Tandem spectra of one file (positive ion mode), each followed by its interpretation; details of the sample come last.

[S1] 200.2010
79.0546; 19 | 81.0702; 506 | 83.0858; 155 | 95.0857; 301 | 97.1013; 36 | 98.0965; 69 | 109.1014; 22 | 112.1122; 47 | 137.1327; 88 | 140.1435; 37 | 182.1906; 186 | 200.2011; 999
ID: C12H26NO+; most likely C12H25NO as [M+H]+. No structure assigned. Retention 311 s.
Assigned peaks: 200.2011 C12H26NO+ precursor; 182.1906 C12H24N+ (H2O lost); 140.1435 C9H18N+ (C3H8O lost); 137.1327 C10H17+ (C2H9NO lost); 112.1122 C7H14N+ (C5H12O lost); 109.1014 C8H13+ (C4H13NO lost); 98.0965 C6H12N+; 97.1013 C7H13+; 95.0857 C7H11+; 83.0858 C6H11+; 81.0702 C6H9+

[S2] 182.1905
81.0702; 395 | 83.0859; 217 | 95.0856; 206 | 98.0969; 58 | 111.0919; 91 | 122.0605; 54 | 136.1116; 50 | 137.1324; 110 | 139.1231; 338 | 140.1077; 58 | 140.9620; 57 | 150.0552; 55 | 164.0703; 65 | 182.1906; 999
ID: The ion is C12H24N+. Retention 312 s.
Assigned peaks: 182.1906 C12H24N+ precursor; 137.1324 C10H17+ (C2H7N lost); 98.0969 C6H12N+ (C6H12 lost); 95.0856 C7H11+ (C5H13N lost); 83.0859 C6H11+ (C6H13N lost); 81.0702 C6H9+

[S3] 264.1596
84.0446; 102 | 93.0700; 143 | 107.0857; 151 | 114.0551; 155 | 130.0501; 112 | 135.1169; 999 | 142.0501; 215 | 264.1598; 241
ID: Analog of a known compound (CC1=C(CN2CCCC2C(=O)O)C(C)(C)CC=C1); mass difference +13.9793, +O -H2. That gives C15H21NO3 ([M+H]+). Probably CH2 oxidized to a carbonyl; the site is not known. The link is tentative. Retention 312 s.
Assigned peaks: 264.1598 C15H22NO3+ precursor; 135.1169 C10H15+; 114.0551 C5H8NO2+; 107.0857 C8H11+; 93.0700 C7H9+; 84.0446 C4H6NO+

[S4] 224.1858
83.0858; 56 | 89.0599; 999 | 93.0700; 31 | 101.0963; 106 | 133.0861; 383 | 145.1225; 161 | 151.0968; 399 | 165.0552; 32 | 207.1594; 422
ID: Best structure, with high confidence: Triethylene glycol monobutyl ether, CCCCOCCOCCOCCO (C10H22O4, [M+NH4]+). Retention 312 s.
Assigned peaks: 207.1594 C10H23O4+ (NH3 lost); 151.0968 C6H15O4+ (*OCCOCCOCCO); 145.1225 C8H17O2+ (*CCOCCOCCCC); 101.0963 C6H13O+ (*CCOCCCC); 89.0599 C4H9O2+ (*CCOCCO); 83.0858 C6H11+
Structure candidates for C10H22O4 [M+NH4]+, most likely first: 96% Triethylene glycol monobutyl ether, CCCCOCCOCCOCCO; 4% not listed

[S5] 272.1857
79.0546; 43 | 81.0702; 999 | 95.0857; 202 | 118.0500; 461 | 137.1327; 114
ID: The ion is C14H26NO4+. Retention 315 s.
Assigned peaks: 137.1327 C10H17+; 118.0500 C4H8NO3+; 95.0857 C7H11+; 81.0702 C6H9+; 79.0546 C6H7+

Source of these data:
Acquired on: Q Exactive
Method: Q Exactive LC-MS
Run type: standard
Material: L-NGG
Data set: 220420 PlumesBlooms EnvMetabOrbi
